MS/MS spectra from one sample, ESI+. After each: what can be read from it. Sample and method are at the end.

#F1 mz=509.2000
moz = 305.1355 | relInt = 999 | label = C15H22NaO5+
moz = 287.1251 | relInt = 313 | label = C15H20NaO4+
moz = 269.1145 | relInt = 290 | label = C15H18NaO3+
moz = 227.0515 | relInt = 54
moz = 347.1190 | relInt = 49
Call: Ion C23H34NaO11+, likely [M+Na]+ of C23H34O11; structure open. Confidence 0.98. RT 3.7 min.
Chance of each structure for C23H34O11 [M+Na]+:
  C=C1C(=O)OC(CC(C)=O)C1CC(=O)C(C)CCCOC1OC(COC(C)=O)C(O)C(O)C1O: 0.32
  none of these: 0.68

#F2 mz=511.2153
moz = 307.1513 | relInt = 999 | label = C15H24NaO5+
moz = 511.2143 | relInt = 811 | label = C23H36NaO11+ (precursor)
moz = 289.1406 | relInt = 109 | label = C15H22NaO4+
moz = 253.1198 | relInt = 90 | label = C15H18NaO2+
moz = 227.0528 | relInt = 64 | label = C8H12NaO6+
Call: Ion C23H36NaO11+, likely [M+Na]+ of C23H36O11; structure open. Confidence 0.96. RT 3.8 min.

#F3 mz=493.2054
moz = 493.2039 | relInt = 999 | label = C23H34NaO10+ (precursor)
moz = 289.1407 | relInt = 408 | label = C15H22NaO4+
moz = 271.1302 | relInt = 408 | label = C15H20NaO3+
moz = 227.0523 | relInt = 261 | label = C8H12NaO6+
Call: Ion C23H34NaO10+, likely [M+Na]+ of C23H34O10; structure open. Confidence 0.99. RT 4.0 min.

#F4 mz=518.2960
moz = 233.1535 | relInt = 999 | label = C15H21O2+
moz = 187.1481 | relInt = 125 | label = C14H19+
moz = 215.1432 | relInt = 104 | label = C15H19O+
moz = 205.0706 | relInt = 32
Call: Ion C25H44NO10+, likely [M+NH4]+ of C25H40O10; structure open. Confidence 0.97. RT 4.0 min.

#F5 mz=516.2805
moz = 231.1378 | relInt = 999 | label = C15H19O2+
moz = 249.1485 | relInt = 211 | label = C15H21O3+
moz = 516.2836 | relInt = 144 | label = C25H42NO10+ (precursor)
moz = 189.1271 | relInt = 127 | label = C13H17O+
moz = 229.1432 | relInt = 99 | label = C12H21O4+
moz = 213.1279 | relInt = 92 | label = C15H17O+
moz = 185.1330 | relInt = 71 | label = C14H17+
moz = 325.2972 | relInt = 59
moz = 276.8197 | relInt = 58
moz = 231.1147 | relInt = 55
moz = 82.0249 | relInt = 51
moz = 354.3448 | relInt = 50
moz = 288.0555 | relInt = 49
moz = 145.1416 | relInt = 45
Call: Ion C25H42NO10+, likely [M+NH4]+ of C25H38O10; structure open. Confidence 0.94. RT 4.0 min.

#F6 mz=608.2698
moz = 147.0440 | relInt = 999 | label = C9H7O2+
moz = 229.1221 | relInt = 365 | label = C15H17O2+
moz = 375.1589 | relInt = 363
moz = 393.1688 | relInt = 327
moz = 247.1324 | relInt = 308 | label = C15H19O3+
moz = 411.1797 | relInt = 194 | label = C24H27O6+
moz = 347.1644 | relInt = 139
moz = 199.0597 | relInt = 127 | label = C9H11O5+
moz = 331.1678 | relInt = 122
moz = 357.1473 | relInt = 97
moz = 217.0702 | relInt = 97 | label = C9H13O6+
moz = 329.1528 | relInt = 95 | label = C23H21O2+
moz = 309.0970 | relInt = 91 | label = C15H17O7+
moz = 127.0392 | relInt = 88 | label = C6H7O3+
moz = 519.2008 | relInt = 85 | label = C30H31O8+ loss of H11NO4
moz = 537.2125 | relInt = 81 | label = C30H33O9+ loss of H9NO3
moz = 109.0286 | relInt = 74 | label = C6H5O2+
moz = 201.1271 | relInt = 70 | label = C14H17O+
moz = 211.1118 | relInt = 66 | label = C15H15O+
moz = 183.1167 | relInt = 58 | label = C14H15+
moz = 301.1583 | relInt = 46 | label = C22H21O+
moz = 501.1903 | relInt = 44
Call: Ion C30H42NO12+, likely [M+NH4]+ of C30H38O12; structure open. Confidence 0.96. RT 4.2 min.

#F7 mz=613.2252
moz = 613.2255 | relInt = 999 | label = C30H38NaO12+ (precursor)
moz = 349.0882 | relInt = 431 | label = C15H18NaO8+
moz = 595.2163 | relInt = 257 | label = C30H36NaO11+ loss of H2O
moz = 569.2348 | relInt = 145 | label = C29H38NaO10+ loss of CO2
moz = 551.2240 | relInt = 137 | label = C29H36NaO9+ loss of CH2O3
moz = 533.2159 | relInt = 79 | label = C29H34NaO8+ loss of CH4O4
moz = 334.8770 | relInt = 42
moz = 269.1155 | relInt = 39 | label = C15H18NaO3+
moz = 334.9100 | relInt = 38
moz = 287.1232 | relInt = 36
moz = 257.0640 | relInt = 32 | label = C9H14NaO7+
moz = 350.3194 | relInt = 24
moz = 65.9814 | relInt = 23
Call: Ion C30H38NaO12+, likely [M+Na]+ of C30H38O12; structure open. Confidence 0.97. RT 4.2 min.

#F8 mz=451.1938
moz = 451.1935 | relInt = 999 | label = C21H32NaO9+ (precursor)
moz = 271.1302 | relInt = 225 | label = C15H20NaO3+
moz = 203.0525 | relInt = 208 | label = C6H12NaO6+
moz = 407.2036 | relInt = 146 | label = C20H32NaO7+ loss of CO2
moz = 253.1198 | relInt = 67 | label = C15H18NaO2+
moz = 433.1828 | relInt = 43 | label = C21H30NaO8+ loss of H2O
moz = 247.1338 | relInt = 13 | label = C15H19O3+
moz = 410.1861 | relInt = 8
Call: Ion C21H32NaO9+, likely [M+Na]+ of C21H32O9; structure open. Likely class: Prenol lipids. Confidence 0.98. RT 4.2 min.

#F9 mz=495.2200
moz = 495.2204 | relInt = 999 | label = C23H36NaO10+ (precursor)
moz = 291.1565 | relInt = 873 | label = C15H24NaO4+
moz = 333.0602 | relInt = 634
moz = 227.0525 | relInt = 202 | label = C8H12NaO6+
moz = 273.1458 | relInt = 97 | label = C15H22NaO3+
moz = 85.0290 | relInt = 43 | label = C4H5O2+
moz = 255.1359 | relInt = 38 | label = C15H20NaO2+
Call: Ion C23H36NaO10+, likely [M+Na]+ of C23H36O10; structure open. Confidence 0.94. RT 4.2 min.

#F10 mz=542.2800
moz = 195.1380 | relInt = 999 | label = C12H19O2+
moz = 231.1589 | relInt = 963 | label = C12H23O4+
moz = 213.1483 | relInt = 638 | label = C12H21O3+
moz = 135.1168 | relInt = 506 | label = C10H15+
moz = 177.1273 | relInt = 301 | label = C12H17O+
moz = 153.1273 | relInt = 225 | label = C10H17O+
moz = 133.0494 | relInt = 111 | label = C5H9O4+
moz = 149.1325 | relInt = 101 | label = C11H17+
moz = 85.0290 | relInt = 98 | label = C4H5O2+
moz = 95.0861 | relInt = 87 | label = C7H11+
moz = 145.0491 | relInt = 84 | label = C6H9O4+
moz = 115.0394 | relInt = 80 | label = C5H7O3+
moz = 71.0497 | relInt = 78 | label = C4H7O+
moz = 139.0753 | relInt = 76 | label = C8H11O2+
moz = 97.0287 | relInt = 70 | label = C5H5O2+
moz = 125.0600 | relInt = 69 | label = C7H9O2+
moz = 169.1584 | relInt = 69 | label = C11H21O+
moz = 159.1169 | relInt = 68 | label = C12H15+
moz = 73.0291 | relInt = 58 | label = C3H5O2+
moz = 81.0705 | relInt = 56 | label = C6H9+
moz = 109.1012 | relInt = 56 | label = C8H13+
moz = 127.0390 | relInt = 55 | label = C6H7O3+
Call: Ion C23H44NO13+, likely [M+NH4]+ of C23H40O13; structure open. Likely class: Fatty Acyls. Confidence 0.99. RT 4.4 min.

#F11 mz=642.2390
moz = 163.0754 | relInt = 999 | label = C10H11O2+
moz = 137.0596 | relInt = 737 | label = C8H9O2+
moz = 179.0701 | relInt = 505 | label = C10H11O3+
moz = 161.0597 | relInt = 439 | label = C10H9O2+
moz = 131.0491 | relInt = 410 | label = C9H7O+
moz = 151.0753 | relInt = 309 | label = C9H11O2+
moz = 309.1129 | relInt = 277 | label = C19H17O4+
moz = 127.0390 | relInt = 276 | label = C6H7O3+
moz = 175.0754 | relInt = 252 | label = C11H11O2+
moz = 85.0287 | relInt = 210 | label = C4H5O2+
moz = 119.0493 | relInt = 199 | label = C8H7O+
moz = 341.1387 | relInt = 187 | label = C20H21O5+
moz = 147.0442 | relInt = 164 | label = C9H7O2+
moz = 109.0287 | relInt = 163 | label = C6H5O2+
moz = 187.0751 | relInt = 161 | label = C12H11O2+
moz = 311.1283 | relInt = 134 | label = C19H19O4+
moz = 145.0496 | relInt = 116 | label = C6H9O4+
moz = 217.0865 | relInt = 104 | label = C13H13O3+
moz = 97.0287 | relInt = 87 | label = C5H5O2+
moz = 193.0864 | relInt = 67 | label = C11H13O3+
moz = 231.0492 | relInt = 57 | label = C9H11O7+
moz = 159.0286 | relInt = 56 | label = C6H7O5+
Call: Ion C29H40NO15+, likely [M+NH4]+ of C29H36O15; structure open. Confidence 0.98. RT 4.4 min.
Chance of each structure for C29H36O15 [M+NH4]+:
  COc1cc(C=CCO)ccc1OC(CO)C(O)c1ccc(OC2OC(COC(=O)CC(=O)O)C(O)C(O)C2O)c(OC)c1 (in silico): 0.06
  COc1cc(C(OC2OC(COC(=O)CC(=O)O)C(O)C(O)C2O)C(CO)Oc2ccc(C=CCO)cc2OC)ccc1O (in silico): 0.04
  none of these: 0.90

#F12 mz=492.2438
moz = 191.1429 | relInt = 999 | label = C13H19O+
moz = 209.1536 | relInt = 688 | label = C13H21O2+
moz = 173.1324 | relInt = 542 | label = C13H17+
moz = 109.0651 | relInt = 443 | label = C7H9O+
moz = 133.1012 | relInt = 332 | label = C10H13+
moz = 127.0390 | relInt = 287
moz = 227.1639 | relInt = 262 | label = C13H23O3+
moz = 153.0909 | relInt = 232
moz = 85.0289 | relInt = 167 | label = C4H5O2+
moz = 145.0495 | relInt = 165 | label = C6H9O4+
moz = 105.0184 | relInt = 151
moz = 139.1118 | relInt = 133
moz = 149.1325 | relInt = 126 | label = C11H17+
moz = 109.0287 | relInt = 107
moz = 231.0494 | relInt = 107 | label = C9H11O7+
moz = 83.0497 | relInt = 105 | label = C5H7O+
moz = 109.1014 | relInt = 103 | label = C8H13+
moz = 147.1166 | relInt = 96 | label = C11H15+
moz = 97.0652 | relInt = 81 | label = C6H9O+
moz = 99.0444 | relInt = 78
moz = 95.0495 | relInt = 71 | label = C6H7O+
moz = 159.0286 | relInt = 69
Call: Level 3: related to the [M+NH4]+ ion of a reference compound, CC(=O)CCC1=C(C)C(OC2OC(CO)C(O)C(O)C2O)C(O)CC1(C)C, with +C3H2O3 (+86.0004 Da). Likely C22H34O11, observed as [M+NH4]+. Treat the relationship as a lead only. RT 4.4 min.

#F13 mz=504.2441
moz = 247.1326 | relInt = 999 | label = C15H19O3+
moz = 265.1432 | relInt = 387 | label = C15H21O4+
moz = 205.1222 | relInt = 211 | label = C13H17O2+
moz = 187.1117 | relInt = 153 | label = C13H15O+
moz = 229.1221 | relInt = 87 | label = C15H17O2+
moz = 201.1272 | relInt = 47 | label = C14H17O+
Call: Ion C23H38NO11+, likely [M+NH4]+ of C23H34O11; structure open. Confidence 0.99. RT 4.4 min.

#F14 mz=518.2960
moz = 233.1534 | relInt = 999 | label = C15H21O2+
moz = 251.1644 | relInt = 172 | label = C15H23O3+
moz = 215.1424 | relInt = 132 | label = C15H19O+
moz = 334.8893 | relInt = 91
moz = 334.9233 | relInt = 83
moz = 518.2973 | relInt = 77 | label = C25H44NO10+ (precursor)
moz = 187.1483 | relInt = 77 | label = C14H19+
moz = 334.8558 | relInt = 75
moz = 464.3059 | relInt = 47
moz = 82.9119 | relInt = 46
moz = 177.0909 | relInt = 46 | label = C11H13O2+
Call: Ion C25H44NO10+, likely [M+NH4]+ of C25H40O10; structure open. Confidence 0.94. RT 4.5 min.

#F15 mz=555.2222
moz = 147.0440 | relInt = 999 | label = C9H7O2+
moz = 537.2111 | relInt = 132 | label = C30H33O9+ loss of H2O
moz = 229.1223 | relInt = 128 | label = C15H17O2+
moz = 375.1598 | relInt = 102 | label = C24H23O4+
moz = 347.1635 | relInt = 101 | label = C23H23O3+
moz = 247.1328 | relInt = 86 | label = C15H19O3+
moz = 519.2010 | relInt = 82 | label = C30H31O8+ loss of 2 H2O
moz = 329.1524 | relInt = 74 | label = C23H21O2+
moz = 183.1168 | relInt = 67 | label = C14H15+
moz = 107.0493 | relInt = 67 | label = C7H7O+
moz = 555.2280 | relInt = 62 | label = C30H35O10+ (precursor)
moz = 301.1582 | relInt = 58 | label = C22H21O+
moz = 157.1008 | relInt = 56 | label = C12H13+
moz = 309.0958 | relInt = 50 | label = C15H17O7+
moz = 127.0392 | relInt = 43 | label = C6H7O3+
moz = 393.1692 | relInt = 42 | label = C24H25O5+
moz = 199.0600 | relInt = 38
moz = 175.1119 | relInt = 34
moz = 109.0287 | relInt = 34
moz = 357.1481 | relInt = 34
moz = 227.1069 | relInt = 30
Call: Composition C30H35O10+; not identified further. Confidence 0.99. RT 4.5 min.

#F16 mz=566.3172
moz = 219.1743 | relInt = 999 | label = C15H23O+
moz = 133.0497 | relInt = 468 | label = C5H9O4+
moz = 133.1012 | relInt = 379 | label = C10H13+
moz = 115.0391 | relInt = 367 | label = C5H7O3+
moz = 237.1845 | relInt = 344 | label = C15H25O2+
moz = 201.1638 | relInt = 276 | label = C15H21+
moz = 93.0704 | relInt = 257 | label = C7H9+
moz = 151.1117 | relInt = 174 | label = C10H15O+
moz = 71.0498 | relInt = 170 | label = C4H7O+
moz = 145.1012 | relInt = 121 | label = C11H13+
moz = 115.0757 | relInt = 118 | label = C6H11O2+
moz = 109.1018 | relInt = 116 | label = C8H13+
moz = 123.1172 | relInt = 106 | label = C9H15+
moz = 295.1022 | relInt = 106 | label = C11H19O9+
moz = 95.0857 | relInt = 102 | label = C7H11+
moz = 97.0290 | relInt = 100 | label = C5H5O2+
moz = 159.1167 | relInt = 100 | label = C12H15+
moz = 119.0857 | relInt = 95 | label = C9H11+
moz = 137.0960 | relInt = 94 | label = C9H13O+
moz = 145.0498 | relInt = 91 | label = C6H9O4+
moz = 147.1167 | relInt = 87 | label = C11H15+
moz = 105.0702 | relInt = 87 | label = C8H9+
Call: Ion C26H48NO12+, likely [M+NH4]+ of C26H44O12; structure open. Confidence 0.95. RT 4.5 min.

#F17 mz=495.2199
moz = 495.2202 | relInt = 999 | label = C23H36NaO10+ (precursor)
moz = 291.1564 | relInt = 779 | label = C15H24NaO4+
moz = 273.1458 | relInt = 175 | label = C15H22NaO3+
moz = 227.0524 | relInt = 151 | label = C8H12NaO6+
Call: Ion C23H36NaO10+, likely [M+Na]+ of C23H36O10; structure open. Confidence 0.99. RT 4.6 min.

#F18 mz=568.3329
moz = 221.1898 | relInt = 999 | label = C15H25O+
moz = 203.1794 | relInt = 931 | label = C15H23+
moz = 135.1168 | relInt = 696 | label = C10H15+
moz = 133.0496 | relInt = 589 | label = C5H9O4+
moz = 119.0857 | relInt = 541 | label = C9H11+
moz = 115.0392 | relInt = 433 | label = C5H7O3+
moz = 143.1066 | relInt = 413 | label = C8H15O2+
moz = 127.1118 | relInt = 346 | label = C8H15O+
moz = 133.1012 | relInt = 287 | label = C10H13+
moz = 109.1014 | relInt = 223 | label = C8H13+
moz = 147.1168 | relInt = 204 | label = C11H15+
moz = 81.0704 | relInt = 189 | label = C6H9+
moz = 123.1170 | relInt = 185 | label = C9H15+
moz = 105.0702 | relInt = 176 | label = C8H9+
moz = 161.1324 | relInt = 149 | label = C12H17+
moz = 97.0287 | relInt = 141 | label = C5H5O2+
moz = 295.1022 | relInt = 140 | label = C11H19O9+
moz = 95.0859 | relInt = 134 | label = C7H11+
moz = 71.0498 | relInt = 124 | label = C4H7O+
moz = 107.0857 | relInt = 124 | label = C8H11+
moz = 87.0445 | relInt = 98 | label = C4H7O2+
moz = 153.1267 | relInt = 80 | label = C10H17O+
Call: Ion C26H50NO12+, likely [M+NH4]+ of C26H46O12; structure open. Confidence 0.98. RT 4.7 min.

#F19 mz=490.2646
moz = 233.1534 | relInt = 999 | label = C15H21O2+
moz = 187.0601 | relInt = 164 | label = C8H11O5+
moz = 215.1429 | relInt = 142 | label = C15H19O+
moz = 187.1480 | relInt = 81 | label = C14H19+
moz = 127.0391 | relInt = 74 | label = C6H7O3+
moz = 109.0287 | relInt = 52 | label = C6H5O2+
moz = 205.0706 | relInt = 42 | label = C8H13O6+
Call: Ion C23H40NO10+, likely [M+NH4]+ of C23H36O10; structure open. Likely class: Prenol lipids. Confidence 0.99. RT 4.7 min.

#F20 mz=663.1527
moz = 317.0840 | relInt = 999 | label = C11H18NaO9+
moz = 663.1527 | relInt = 815 | label = C28H32NaO17+ (precursor)
moz = 369.0578 | relInt = 367 | label = C17H14NaO8+
moz = 185.0425 | relInt = 35
Call: Ion C28H32NaO17+, likely [M+Na]+ of C28H32O17; structure open. Likely class: Flavonoids. Confidence 1.00. RT 4.7 min.

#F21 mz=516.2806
moz = 231.1378 | relInt = 999 | label = C15H19O2+
moz = 249.1482 | relInt = 171 | label = C15H21O3+
moz = 185.1324 | relInt = 116 | label = C14H17+
moz = 213.1273 | relInt = 66 | label = C15H17O+
Call: Ion C25H42NO10+, likely [M+NH4]+ of C25H38O10; structure open. Confidence 0.95. RT 4.8 min.

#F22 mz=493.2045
moz = 493.2027 | relInt = 999 | label = C23H34NaO10+ (precursor)
moz = 289.1407 | relInt = 976 | label = C15H22NaO4+
moz = 271.1302 | relInt = 364 | label = C15H20NaO3+
moz = 331.0809 | relInt = 144 | label = C15H16NaO7+
moz = 227.0523 | relInt = 91 | label = C8H12NaO6+
moz = 247.1321 | relInt = 60 | label = C15H19O3+
moz = 253.1195 | relInt = 54 | label = C15H18NaO2+
Call: Ion C23H34NaO10+, likely [M+Na]+ of C23H34O10; structure open. Confidence 0.97. RT 4.8 min.

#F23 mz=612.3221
moz = 105.0185 | relInt = 999 | label = C3H5O4+
moz = 127.0390 | relInt = 876 | label = C6H7O3+
moz = 231.0498 | relInt = 575 | label = C9H11O7+
moz = 85.0289 | relInt = 493 | label = C4H5O2+
moz = 179.1793 | relInt = 451 | label = C13H23+
moz = 197.1899 | relInt = 405 | label = C13H25O+
moz = 145.0494 | relInt = 404 | label = C6H9O4+
moz = 273.0603 | relInt = 337 | label = C11H13O8+
moz = 233.0656 | relInt = 336 | label = C9H13O7+
moz = 249.0606 | relInt = 323 | label = C9H13O8+
moz = 97.0288 | relInt = 321 | label = C5H5O2+
moz = 199.0598 | relInt = 229 | label = C9H11O5+
moz = 363.0906 | relInt = 205
moz = 123.1169 | relInt = 199 | label = C9H15+
moz = 189.0391 | relInt = 187 | label = C7H9O6+
moz = 181.0494 | relInt = 184 | label = C9H9O4+
moz = 109.0286 | relInt = 180 | label = C6H5O2+
moz = 109.1014 | relInt = 157 | label = C8H13+
moz = 213.0395 | relInt = 156 | label = C9H9O6+
moz = 241.0705 | relInt = 154 | label = C11H13O6+
moz = 345.0810 | relInt = 149
moz = 223.0589 | relInt = 114
Call: Ion C27H50NO14+, likely [M+NH4]+ of C27H46O14; structure open. Confidence 0.99. RT 4.8 min.

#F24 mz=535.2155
moz = 269.0629 | relInt = 999 | label = C10H14NaO7+
moz = 535.2148 | relInt = 756 | label = C25H36NaO11+ (precursor)
moz = 271.1302 | relInt = 479 | label = C15H20NaO3+
moz = 289.1408 | relInt = 314 | label = C15H22NaO4+
moz = 287.0546 | relInt = 101 | label = C15H11O6+
Call: Ion C25H36NaO11+, likely [M+Na]+ of C25H36O11; structure open. Likely class: Prenol lipids. Confidence 0.95. RT 4.8 min.

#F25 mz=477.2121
moz = 109.0287 | relInt = 999 | label = C6H5O2+
moz = 231.1378 | relInt = 926 | label = C15H19O2+
moz = 127.0391 | relInt = 614 | label = C6H7O3+
moz = 187.0600 | relInt = 559 | label = C8H11O5+
moz = 185.1324 | relInt = 237 | label = C14H17+
moz = 229.1223 | relInt = 181 | label = C15H17O2+
moz = 97.0288 | relInt = 179 | label = C5H5O2+
moz = 81.0341 | relInt = 146 | label = C5H5O+
moz = 213.1271 | relInt = 125 | label = C15H17O+
moz = 85.0288 | relInt = 123 | label = C4H5O2+
moz = 321.1487 | relInt = 116
moz = 339.1584 | relInt = 113 | label = C21H23O4+
moz = 69.0341 | relInt = 113 | label = C4H5O+
moz = 169.0494 | relInt = 105 | label = C8H9O4+
moz = 183.1165 | relInt = 80 | label = C14H15+
moz = 273.1479 | relInt = 75 | label = C17H21O3+
moz = 301.0700 | relInt = 74 | label = C16H13O6+
moz = 229.0713 | relInt = 67 | label = C10H13O6+
moz = 139.0393 | relInt = 62 | label = C7H7O3+
moz = 157.1008 | relInt = 53 | label = C12H13+
moz = 195.1168 | relInt = 51 | label = C15H15+
moz = 99.0444 | relInt = 51 | label = C5H7O2+
Call: Ion C25H33O9+, likely [M+H]+ of C25H32O9; structure open. Likely class: Prenol lipids. Confidence 0.83. RT 4.8 min.

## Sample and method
Sample origin: Tetraneuris herbacea
Acquired on: Orbitrap Fusion
Setting: botanical garden, adult live plants
Material: leaf
Dataset: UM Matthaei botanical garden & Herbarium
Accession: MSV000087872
